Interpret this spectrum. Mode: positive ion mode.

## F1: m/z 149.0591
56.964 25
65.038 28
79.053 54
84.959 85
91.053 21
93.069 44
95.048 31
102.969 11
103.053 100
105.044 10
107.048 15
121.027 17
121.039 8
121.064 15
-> Composition C9H9O2+; not identified further. Confidence 1.00. RT 5.0 min.
Peak formulas, by exact mass: 121.064 C8H9O+ (loss of CO); 121.027 C7H5O2+ (loss of C2H4); 107.048 C7H7O+ (loss of C2H2O); 103.053 C8H7+ (loss of CH2O2); 95.048 C6H7O+ (loss of C3H2O); 93.069 C7H9+ (loss of C2O2); 91.053 C7H7+ (loss of C2H2O2); 79.053 C6H7+ (loss of C3H2O2); 65.038 C5H5+ (loss of C4H4O2)
Possible structures (probability): 3-phenyllactic acid, O=C(O)C(O)Cc1ccccc1 as [M+H-H2O]+, p=0.26; 3-phenyloxetan-2-one, O=C1OCC1c1ccccc1 as [M+H]+, p=0.06; 3-Isochromanone, O=C1Cc2ccccc2CO1 as [M+H]+, p=0.06; none of these, p=0.62

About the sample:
Organism: Homo sapiens
Instrument: Orbitrap Fusion Lumos
Preparation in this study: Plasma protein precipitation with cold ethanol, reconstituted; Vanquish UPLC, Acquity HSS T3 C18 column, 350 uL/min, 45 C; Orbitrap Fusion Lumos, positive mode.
Run details: material: plasma (NIST RM 8231 suite); group: suite 2 material B; method: C18 HSS T3, positive mode; extract: cold ethanol protein precipitation
Title: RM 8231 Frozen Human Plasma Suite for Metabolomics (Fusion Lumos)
